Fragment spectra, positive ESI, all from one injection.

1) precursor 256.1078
strong (>30%): 105.0335 [C7H5O+ loss of C7H9N3O] 123.0440 [C7H7O2+ loss of C7H7N3] 163.0751 [C10H11O2+ loss of C4H3N3] 256.1075 [precursor]
medium (5-30%): 59.0491 [C3H7O+ loss of C11H7N3O] 81.0695 [C6H9+ loss of C8H5N3O2] 113.9635 137.0233 147.0435 [C9H7O2+ loss of C5H7N3] 183.0915 [C12H11N2+ loss of C2H3NO2] 185.0708 [C11H9N2O+ loss of C3H5NO] 214.2157 228.1118 [C13H14N3O+ loss of CO] 238.0958
What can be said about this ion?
Best ion formula, uncertain: C14H14N3O2+. Estimated probability 0.81. tR 10.1 min.

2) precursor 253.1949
strong (>30%): 171.1171 [C13H15+ loss of C6H10] 197.1332 [C15H17+ loss of C4H8] 253.1947 [precursor]
medium (5-30%): 81.0701 [C6H9+ loss of C13H16] 95.0853 [C7H11+ loss of C12H14] 109.1010 [C8H13+ loss of C11H12] 131.0860 [C10H11+ loss of C9H14] 133.1010 [C10H13+ loss of C9H12] 147.1177 155.0865 157.1010 [C12H13+ loss of C7H12] 183.1160 [C14H15+ loss of C5H10] 211.1482 [C16H19+ loss of C3H6] 238.1721 [C18H22+•]
Annotation?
Ion formula C19H25+; adduct and structure open. Estimated probability 1.00. tR 10.1 min.

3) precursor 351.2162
strong (>30%): 269.1896 [C19H25O+ loss of CH6O4] 297.1845 [C20H25O2+ loss of 3 H2O] 298.1878
medium (5-30%): 131.0855 [C10H11+] 147.1165 [C11H15+] 171.1167 [C13H15+ loss of C7H16O5] 199.1479 [C15H19+ loss of C5H12O5] 201.1271 [C14H17O+ loss of C6H14O4] 211.1481 251.1791 [C19H23+ loss of CH8O5] 253.1949 [C19H25+ loss of CH6O5] 270.1935 287.2003 [C19H27O2+ loss of CH2O2 + H2O] 315.1949 [C20H27O3+ loss of 2 H2O]
Identity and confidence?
C20H31O5+; most likely C20H30O5 as [M+H]+. No structure assigned. Estimated probability 0.97. tR 10.1 min.

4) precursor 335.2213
strong (>30%): 201.1628 [C15H21+ loss of C5H10O4] 253.1939 [C19H25+ loss of CH6O4] 271.2055 [C19H27O+ loss of CH2O2 + H2O] 289.2162 [C19H29O2+ loss of CH2O2] 317.2103 [C20H29O3+ loss of H2O] 335.2199 [precursor]
medium (5-30%): 81.0696 [C6H9+] 95.0855 [C7H11+] 109.1011 [C8H13+] 243.2109 [C18H27+ loss of C2H4O4] 253.1590 [C18H21O+ loss of C2H10O3] 270.1936 288.2036 299.2008 [C20H27O2+ loss of 2 H2O]
Best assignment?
Ion formula C20H31O4+; adduct and structure open. Estimated probability 1.00. tR 10.2 min.

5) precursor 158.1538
strong (>30%): 158.1538 [precursor]
medium (5-30%): 102.0912 [C5H12NO+ loss of C4H8]
weak (<5%): 57.0701 [C4H9+ loss of C5H11NO] 59.0491 74.0597 76.9328 88.0755 [C4H10NO+ loss of C5H10] 95.0852 103.0945 117.9594
Which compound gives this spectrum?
C9H20NO+; most likely C9H19NO as [M+H]+. No structure assigned. Estimated probability 0.98. tR 10.2 min.

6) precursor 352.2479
strong (>30%): 209.1168 [C12H17O3+ loss of C8H17NO] 271.2050 [C19H27O+ loss of CH7NO3] 317.2104 [C20H29O3+ loss of H2O + NH3]
medium (5-30%): 105.0698 [C8H9+] 109.1010 [C8H13+] 123.1167 [C9H15+] 147.1165 [C11H15+] 171.1166 [C13H15+ loss of C7H19NO4] 191.1062 [C12H15O2+ loss of C8H19NO2] 197.1323 211.1475 243.2106 [C18H27+ loss of C2H7NO4] 253.1945 [C19H25+ loss of CH9NO4] 299.2001 [C20H27O2+ loss of 2 H2O + NH3]
What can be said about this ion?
C20H34NO4+; most likely C20H30O4 as [M+NH4]+. No structure assigned. Estimated probability 0.97. tR 10.2 min.

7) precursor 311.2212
strong (>30%): 83.0853 [C6H11+] 95.0488 [C6H7O+] 97.1011 [C7H13+] 107.0855 [C8H11+] 125.0959 [C8H13O+ loss of C10H18O3] 149.0958 [C10H13O+ loss of C8H18O3] 163.1115 [C11H15O+ loss of C7H16O3] 275.2005 [C18H27O2+ loss of 2 H2O] 293.2101 [C18H29O3+ loss of H2O]
medium (5-30%): 55.0543 [C4H7+] 67.0539 [C5H7+] 81.0695 [C6H9+] 145.1006 [C11H13+ loss of C7H18O4] 223.1323 [C13H19O3+ loss of C5H12O]
Which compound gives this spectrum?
Ion formula C18H31O4+; adduct and structure open. Estimated probability 1.00. tR 10.3 min.

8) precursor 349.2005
strong (>30%): 77.0227 [C2H5O3+] 187.1481 [C14H19+ loss of C6H10O5] 203.1063 [C13H15O2+ loss of C7H14O3] 267.1736 [C19H23O+ loss of CH6O4] 285.1849 [C19H25O2+ loss of CH2O2 + H2O] 303.1961 [C19H27O3+ loss of CH2O2] 315.1943 331.1891 [C20H27O4+ loss of H2O] 332.1932
medium (5-30%): 197.1327 [C15H17+ loss of C5H12O5] 215.1431 [C15H19O+ loss of C5H10O4] 243.1748 [C17H23O+ loss of C3H6O4] 288.2192 333.2050
Which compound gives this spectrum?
Ion formula C20H29O5+; adduct and structure open. Estimated probability 0.99. tR 10.3 min.

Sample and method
Organisms in the study include: Aspergillaceae sp., Meruliaceae sp.
Acquired on: Q Exactive Plus
Run details: method: reverse phase LC-MS/MS, Q Exactive Plus; material: surface swab of wetted wood coupon (microbial growth); extract: ethanol swab extract
Title: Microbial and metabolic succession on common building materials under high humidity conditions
Tags: metabolomics, built environment, wood
